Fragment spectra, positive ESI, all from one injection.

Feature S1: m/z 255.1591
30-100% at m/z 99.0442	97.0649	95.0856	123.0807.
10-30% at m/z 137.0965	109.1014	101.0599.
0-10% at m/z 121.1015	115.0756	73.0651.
Likely formula C14H22O4 ([M+H]+, ion C14H23O4+). It comes off at 3.9 min.
Annotated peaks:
- 115.0756 C6H11O2+
- 109.1014 C8H13+
- 101.0599 C5H9O2+
- 99.0442 C5H7O2+
- 97.0649 C6H9O+
- 95.0856 C7H11+
- 73.0651 C4H9O+

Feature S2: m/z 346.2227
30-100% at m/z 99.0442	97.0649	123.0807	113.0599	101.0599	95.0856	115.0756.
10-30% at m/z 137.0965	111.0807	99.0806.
Composition C17H32NO6+; not identified further. It comes off at 3.9 min.
Annotated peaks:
- 115.0756 C6H11O2+
- 113.0599 C6H9O2+
- 111.0807 C7H11O+
- 101.0599 C5H9O2+
- 99.0806 C6H11O+
- 99.0442 C5H7O2+
- 97.0649 C6H9O+
- 95.0856 C7H11+

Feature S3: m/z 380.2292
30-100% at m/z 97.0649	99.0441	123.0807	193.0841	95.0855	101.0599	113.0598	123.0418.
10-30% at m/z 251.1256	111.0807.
Likely formula C17H30O8 ([M+NH4]+, ion C17H34NO8+). It comes off at 4.0 min.
Annotated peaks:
- 113.0598 C6H9O2+
- 111.0807 C7H11O+
- 101.0599 C5H9O2+
- 99.0441 C5H7O2+
- 97.0649 C6H9O+
- 95.0855 C7H11+

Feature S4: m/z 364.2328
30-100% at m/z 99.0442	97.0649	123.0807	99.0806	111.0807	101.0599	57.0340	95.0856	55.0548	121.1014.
Likely formula C17H30O7 ([M+NH4]+, ion C17H34NO7+). It comes off at 4.0 min.
Annotated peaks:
- 111.0807 C7H11O+
- 101.0599 C5H9O2+
- 99.0806 C6H11O+
- 99.0442 C5H7O2+
- 97.0649 C6H9O+
- 95.0856 C7H11+
- 57.0340 C3H5O+
- 55.0548 C4H7+

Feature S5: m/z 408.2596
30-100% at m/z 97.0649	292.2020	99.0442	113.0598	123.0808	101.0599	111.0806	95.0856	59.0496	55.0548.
Likely formula C19H34O8 ([M+NH4]+, ion C19H38NO8+). It comes off at 4.0 min.
Annotated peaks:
- 113.0598 C6H9O2+
- 111.0806 C7H11O+
- 101.0599 C5H9O2+
- 99.0442 C5H7O2+
- 97.0649 C6H9O+
- 95.0856 C7H11+
- 59.0496 C3H7O+
- 55.0548 C4H7+

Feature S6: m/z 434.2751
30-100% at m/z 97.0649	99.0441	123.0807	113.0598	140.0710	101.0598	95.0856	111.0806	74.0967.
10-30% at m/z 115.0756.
Tentative composition C21H40NO8+. It comes off at 4.0 min.
Annotated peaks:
- 115.0756 C6H11O2+
- 113.0598 C6H9O2+
- 111.0806 C7H11O+
- 101.0598 C5H9O2+
- 99.0441 C5H7O2+
- 97.0649 C6H9O+
- 95.0856 C7H11+

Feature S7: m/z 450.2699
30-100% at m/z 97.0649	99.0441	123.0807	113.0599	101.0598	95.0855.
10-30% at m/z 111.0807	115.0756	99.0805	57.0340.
Likely formula C21H36O9 ([M+NH4]+, ion C21H40NO9+). It comes off at 4.0 min.
Annotated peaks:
- 115.0756 C6H11O2+
- 113.0599 C6H9O2+
- 111.0807 C7H11O+
- 101.0598 C5H9O2+
- 99.0805 C6H11O+
- 99.0441 C5H7O2+
- 97.0649 C6H9O+
- 95.0855 C7H11+
- 57.0340 C3H5O+

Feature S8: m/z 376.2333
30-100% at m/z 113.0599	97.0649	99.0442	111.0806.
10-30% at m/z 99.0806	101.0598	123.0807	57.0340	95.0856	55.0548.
Composition C18H34NO7+; not identified further. It comes off at 4.0 min.
Annotated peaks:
- 113.0599 C6H9O2+
- 111.0806 C7H11O+
- 101.0598 C5H9O2+
- 99.0806 C6H11O+
- 99.0442 C5H7O2+
- 97.0649 C6H9O+
- 95.0856 C7H11+
- 57.0340 C3H5O+
- 55.0548 C4H7+

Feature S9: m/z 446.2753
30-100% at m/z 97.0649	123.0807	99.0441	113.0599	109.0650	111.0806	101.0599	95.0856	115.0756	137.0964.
Composition C22H40NO8+; not identified further. It comes off at 4.0 min.
Annotated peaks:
- 115.0756 C6H11O2+
- 113.0599 C6H9O2+
- 111.0806 C7H11O+
- 109.0650 C7H9O+
- 101.0599 C5H9O2+
- 99.0441 C5H7O2+
- 97.0649 C6H9O+
- 95.0856 C7H11+

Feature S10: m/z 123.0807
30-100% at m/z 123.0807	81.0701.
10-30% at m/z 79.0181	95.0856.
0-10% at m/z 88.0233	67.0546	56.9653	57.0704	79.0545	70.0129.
Likely formula C8H10O ([M+H]+, ion C8H11O+). It comes off at 4.1 min.
Annotated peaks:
- 95.0856 C7H11+
- 81.0701 C6H9+
- 79.0545 C6H7+
- 79.0181 C5H3O+
- 67.0546 C5H7+
- 57.0704 C4H9+
Candidates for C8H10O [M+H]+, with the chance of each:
- 4-Ethylphenol, CCc1ccc(O)cc1, p=6%
- 1-Phenylethanol, CC(O)c1ccccc1, p=5%
- 2-Methylbenzyl alcohol, Cc1ccccc1CO, p=4%
- 2,6-Xylenol, Cc1cccc(C)c1O, p=3%
- other, p=82%

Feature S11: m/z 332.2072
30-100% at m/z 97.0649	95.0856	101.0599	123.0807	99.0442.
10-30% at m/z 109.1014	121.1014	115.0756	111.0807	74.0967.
Composition C16H30NO6+; not identified further. It comes off at 4.1 min.
Annotated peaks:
- 115.0756 C6H11O2+
- 111.0807 C7H11O+
- 109.1014 C8H13+
- 101.0599 C5H9O2+
- 99.0442 C5H7O2+
- 97.0649 C6H9O+
- 95.0856 C7H11+

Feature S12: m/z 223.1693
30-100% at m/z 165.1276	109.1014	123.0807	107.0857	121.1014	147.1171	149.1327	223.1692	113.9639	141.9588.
Composition C14H23O2+; not identified further. It comes off at 4.1 min.
Annotated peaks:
- 223.1692 C14H23O2+ (precursor)
- 165.1276 C11H17O+
- 149.1327 C11H17+
- 147.1171 C11H15+
- 109.1014 C8H13+
- 107.0857 C8H11+

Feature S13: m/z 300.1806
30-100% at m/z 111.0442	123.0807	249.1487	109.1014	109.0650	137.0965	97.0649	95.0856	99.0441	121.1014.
Composition C15H26NO5+; not identified further. It comes off at 4.1 min.
Annotated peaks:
- 111.0442 C6H7O2+
- 109.1014 C8H13+
- 109.0650 C7H9O+
- 99.0441 C5H7O2+
- 97.0649 C6H9O+
- 95.0856 C7H11+

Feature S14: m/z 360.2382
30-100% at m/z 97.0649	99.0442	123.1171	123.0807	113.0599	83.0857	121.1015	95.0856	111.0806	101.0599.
Composition C18H34NO6+; not identified further. It comes off at 4.2 min.
Annotated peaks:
- 123.1171 C9H15+
- 113.0599 C6H9O2+
- 111.0806 C7H11O+
- 101.0599 C5H9O2+
- 99.0442 C5H7O2+
- 97.0649 C6H9O+
- 95.0856 C7H11+
- 83.0857 C6H11+

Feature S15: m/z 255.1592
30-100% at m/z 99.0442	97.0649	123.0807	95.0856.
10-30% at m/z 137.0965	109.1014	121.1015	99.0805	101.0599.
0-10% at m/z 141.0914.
Composition C14H23O4+; not identified further. It comes off at 4.2 min.
Annotated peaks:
- 141.0914 C8H13O2+
- 109.1014 C8H13+
- 101.0599 C5H9O2+
- 99.0805 C6H11O+
- 99.0442 C5H7O2+
- 97.0649 C6H9O+
- 95.0856 C7H11+

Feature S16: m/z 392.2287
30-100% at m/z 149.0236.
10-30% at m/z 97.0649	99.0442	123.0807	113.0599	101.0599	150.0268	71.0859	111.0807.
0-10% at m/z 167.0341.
Likely formula C18H30O8 ([M+NH4]+, ion C18H34NO8+). It comes off at 4.2 min.
Annotated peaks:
- 167.0341 C8H7O4+
- 149.0236 C8H5O3+
- 113.0599 C6H9O2+
- 111.0807 C7H11O+
- 101.0599 C5H9O2+
- 99.0442 C5H7O2+
- 97.0649 C6H9O+
- 71.0859 C5H11+

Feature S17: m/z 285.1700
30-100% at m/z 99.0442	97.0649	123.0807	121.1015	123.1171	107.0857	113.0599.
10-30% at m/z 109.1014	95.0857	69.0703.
Composition C15H25O5+; not identified further. It comes off at 4.2 min.
Annotated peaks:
- 123.1171 C9H15+
- 113.0599 C6H9O2+
- 109.1014 C8H13+
- 107.0857 C8H11+
- 99.0442 C5H7O2+
- 97.0649 C6H9O+
- 95.0857 C7H11+
- 69.0703 C5H9+

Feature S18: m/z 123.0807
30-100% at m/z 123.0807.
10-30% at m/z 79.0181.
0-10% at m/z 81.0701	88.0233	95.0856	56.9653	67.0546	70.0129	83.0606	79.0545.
Likely formula C8H10O ([M+H]+, ion C8H11O+). It comes off at 4.2 min.
Annotated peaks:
- 95.0856 C7H11+
- 81.0701 C6H9+
- 79.0545 C6H7+
- 79.0181 C5H3O+
- 67.0546 C5H7+

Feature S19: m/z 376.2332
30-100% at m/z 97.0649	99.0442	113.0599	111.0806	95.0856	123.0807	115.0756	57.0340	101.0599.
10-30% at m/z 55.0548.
Composition C18H34NO7+; not identified further. It comes off at 4.2 min.
Annotated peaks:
- 115.0756 C6H11O2+
- 113.0599 C6H9O2+
- 111.0806 C7H11O+
- 101.0599 C5H9O2+
- 99.0442 C5H7O2+
- 97.0649 C6H9O+
- 95.0856 C7H11+
- 57.0340 C3H5O+
- 55.0548 C4H7+

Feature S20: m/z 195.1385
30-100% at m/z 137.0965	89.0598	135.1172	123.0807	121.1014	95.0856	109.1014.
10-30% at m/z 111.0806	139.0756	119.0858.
Composition C12H19O2+; not identified further. It comes off at 4.3 min.
Annotated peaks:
- 139.0756 C8H11O2+
- 135.1172 C10H15+
- 119.0858 C9H11+
- 111.0806 C7H11O+
- 109.1014 C8H13+
- 95.0856 C7H11+

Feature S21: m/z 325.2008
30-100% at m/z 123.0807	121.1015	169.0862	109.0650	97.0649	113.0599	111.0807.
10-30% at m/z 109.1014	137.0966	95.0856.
Composition C18H29O5+; not identified further. It comes off at 4.3 min.
Annotated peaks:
- 169.0862 C9H13O3+
- 113.0599 C6H9O2+
- 111.0807 C7H11O+
- 109.1014 C8H13+
- 109.0650 C7H9O+
- 97.0649 C6H9O+
- 95.0856 C7H11+

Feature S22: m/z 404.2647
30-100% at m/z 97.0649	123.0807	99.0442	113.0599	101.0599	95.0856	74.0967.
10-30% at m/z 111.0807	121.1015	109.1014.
Composition C20H38NO7+; not identified further. It comes off at 4.3 min.
Annotated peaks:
- 113.0599 C6H9O2+
- 111.0807 C7H11O+
- 109.1014 C8H13+
- 101.0599 C5H9O2+
- 99.0442 C5H7O2+
- 97.0649 C6H9O+
- 95.0856 C7H11+

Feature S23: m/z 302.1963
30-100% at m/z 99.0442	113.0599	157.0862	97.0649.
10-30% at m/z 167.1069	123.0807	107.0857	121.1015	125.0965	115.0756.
Composition C15H28NO5+; not identified further. It comes off at 4.3 min.
Annotated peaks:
- 167.1069 C10H15O2+
- 157.0862 C8H13O3+
- 125.0965 C8H13O+
- 115.0756 C6H11O2+
- 113.0599 C6H9O2+
- 107.0857 C8H11+
- 99.0442 C5H7O2+
- 97.0649 C6H9O+

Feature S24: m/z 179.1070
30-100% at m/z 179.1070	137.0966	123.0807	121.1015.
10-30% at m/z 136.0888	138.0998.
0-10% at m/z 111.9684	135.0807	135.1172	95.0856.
Composition C11H15O2+; not identified further. It comes off at 4.3 min.
Annotated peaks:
- 179.1070 C11H15O2+ (precursor)
- 136.0888 C9H12O+•
- 135.1172 C10H15+
- 135.0807 C9H11O+
- 95.0856 C7H11+

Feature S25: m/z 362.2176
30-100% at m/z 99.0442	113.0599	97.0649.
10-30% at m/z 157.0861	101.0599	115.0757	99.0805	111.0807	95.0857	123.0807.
Composition C17H32NO7+; not identified further. It comes off at 4.3 min.
Annotated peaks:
- 157.0861 C8H13O3+
- 115.0757 C6H11O2+
- 113.0599 C6H9O2+
- 111.0807 C7H11O+
- 101.0599 C5H9O2+
- 99.0805 C6H11O+
- 99.0442 C5H7O2+
- 97.0649 C6H9O+
- 95.0857 C7H11+

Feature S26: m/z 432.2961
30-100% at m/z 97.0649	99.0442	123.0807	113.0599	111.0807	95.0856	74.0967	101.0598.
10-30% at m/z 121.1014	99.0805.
Composition C22H42NO7+; not identified further. It comes off at 4.4 min.
Annotated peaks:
- 113.0599 C6H9O2+
- 111.0807 C7H11O+
- 101.0598 C5H9O2+
- 99.0805 C6H11O+
- 99.0442 C5H7O2+
- 97.0649 C6H9O+
- 95.0856 C7H11+

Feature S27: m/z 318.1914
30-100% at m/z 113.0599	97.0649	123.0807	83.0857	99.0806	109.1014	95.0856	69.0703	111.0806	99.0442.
Composition C15H28NO6+; not identified further. It comes off at 4.4 min.
Annotated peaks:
- 113.0599 C6H9O2+
- 111.0806 C7H11O+
- 109.1014 C8H13+
- 99.0806 C6H11O+
- 99.0442 C5H7O2+
- 97.0649 C6H9O+
- 95.0856 C7H11+
- 83.0857 C6H11+
- 69.0703 C5H9+

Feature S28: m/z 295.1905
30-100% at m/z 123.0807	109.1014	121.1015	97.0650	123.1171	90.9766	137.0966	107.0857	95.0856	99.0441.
Composition C17H27O4+; not identified further. It comes off at 4.4 min.
Annotated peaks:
- 123.1171 C9H15+
- 109.1014 C8H13+
- 107.0857 C8H11+
- 99.0441 C5H7O2+
- 97.0650 C6H9O+
- 95.0856 C7H11+

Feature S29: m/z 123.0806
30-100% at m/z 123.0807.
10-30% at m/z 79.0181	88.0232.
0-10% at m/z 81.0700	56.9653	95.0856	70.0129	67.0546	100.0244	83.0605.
Likely formula C8H10O ([M+H]+, ion C8H11O+). It comes off at 4.4 min.
Annotated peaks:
- 95.0856 C7H11+
- 81.0700 C6H9+
- 79.0181 C5H3O+
- 67.0546 C5H7+

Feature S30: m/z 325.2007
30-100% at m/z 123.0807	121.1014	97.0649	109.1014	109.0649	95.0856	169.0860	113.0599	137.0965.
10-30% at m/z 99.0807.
Composition C18H29O5+; not identified further. It comes off at 4.4 min.
Annotated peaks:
- 169.0860 C9H13O3+
- 113.0599 C6H9O2+
- 109.1014 C8H13+
- 109.0649 C7H9O+
- 99.0807 C6H11O+
- 97.0649 C6H9O+
- 95.0856 C7H11+

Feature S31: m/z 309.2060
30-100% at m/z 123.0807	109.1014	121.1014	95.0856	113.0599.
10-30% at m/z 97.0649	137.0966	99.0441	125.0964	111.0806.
Composition C18H29O4+; not identified further. It comes off at 4.5 min.
Annotated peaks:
- 125.0964 C8H13O+
- 113.0599 C6H9O2+
- 111.0806 C7H11O+
- 109.1014 C8H13+
- 99.0441 C5H7O2+
- 97.0649 C6H9O+
- 95.0856 C7H11+

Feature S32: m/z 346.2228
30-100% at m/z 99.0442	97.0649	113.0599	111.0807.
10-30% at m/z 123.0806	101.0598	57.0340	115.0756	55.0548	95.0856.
Composition C17H32NO6+; not identified further. It comes off at 4.5 min.
Annotated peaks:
- 115.0756 C6H11O2+
- 113.0599 C6H9O2+
- 111.0807 C7H11O+
- 101.0598 C5H9O2+
- 99.0442 C5H7O2+
- 97.0649 C6H9O+
- 95.0856 C7H11+
- 57.0340 C3H5O+
- 55.0548 C4H7+

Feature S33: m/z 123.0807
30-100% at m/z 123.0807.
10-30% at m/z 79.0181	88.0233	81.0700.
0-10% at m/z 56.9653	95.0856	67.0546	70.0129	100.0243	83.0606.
Likely formula C8H10O ([M+H]+, ion C8H11O+). It comes off at 4.6 min.
Annotated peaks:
- 95.0856 C7H11+
- 81.0700 C6H9+
- 79.0181 C5H3O+
- 67.0546 C5H7+

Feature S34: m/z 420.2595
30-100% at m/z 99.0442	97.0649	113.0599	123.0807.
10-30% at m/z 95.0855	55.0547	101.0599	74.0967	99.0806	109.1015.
Composition C20H38NO8+; not identified further. It comes off at 4.6 min.
Annotated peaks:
- 113.0599 C6H9O2+
- 109.1015 C8H13+
- 101.0599 C5H9O2+
- 99.0806 C6H11O+
- 99.0442 C5H7O2+
- 97.0649 C6H9O+
- 95.0855 C7H11+
- 55.0547 C4H7+

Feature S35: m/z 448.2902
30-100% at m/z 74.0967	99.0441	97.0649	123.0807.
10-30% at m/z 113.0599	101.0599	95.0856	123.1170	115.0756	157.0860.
Composition C22H42NO8+; not identified further. It comes off at 4.6 min.
Annotated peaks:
- 157.0860 C8H13O3+
- 123.1170 C9H15+
- 115.0756 C6H11O2+
- 113.0599 C6H9O2+
- 101.0599 C5H9O2+
- 99.0441 C5H7O2+
- 97.0649 C6H9O+
- 95.0856 C7H11+

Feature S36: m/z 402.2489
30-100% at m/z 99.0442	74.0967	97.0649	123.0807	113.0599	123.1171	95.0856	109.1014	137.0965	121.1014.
Tentative composition C20H36NO7+. It comes off at 4.6 min.
Annotated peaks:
- 123.1171 C9H15+
- 113.0599 C6H9O2+
- 109.1014 C8H13+
- 99.0442 C5H7O2+
- 97.0649 C6H9O+
- 95.0856 C7H11+

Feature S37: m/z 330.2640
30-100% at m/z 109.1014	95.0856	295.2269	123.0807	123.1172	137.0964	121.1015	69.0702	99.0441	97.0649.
Composition C18H36NO4+; not identified further. It comes off at 4.7 min.
Annotated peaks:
- 295.2269 C18H31O3+
- 123.1172 C9H15+
- 109.1014 C8H13+
- 99.0441 C5H7O2+
- 97.0649 C6H9O+
- 95.0856 C7H11+
- 69.0702 C5H9+

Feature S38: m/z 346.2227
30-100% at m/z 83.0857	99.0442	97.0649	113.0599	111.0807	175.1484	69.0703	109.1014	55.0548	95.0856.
Tentative composition C17H32NO6+. It comes off at 4.7 min.
Annotated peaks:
- 175.1484 C13H19+
- 113.0599 C6H9O2+
- 111.0807 C7H11O+
- 109.1014 C8H13+
- 99.0442 C5H7O2+
- 97.0649 C6H9O+
- 95.0856 C7H11+
- 83.0857 C6H11+
- 69.0703 C5H9+
- 55.0548 C4H7+

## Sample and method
Organism or sample type: Mus musculus
Mass spectrometer: Q Exactive
This injection: material: feces; treatment: mono-colonized with Paraprevotella clara
Project: Mono-Colonized GF Reporter Mice
Tags: Germ-free, Mouse
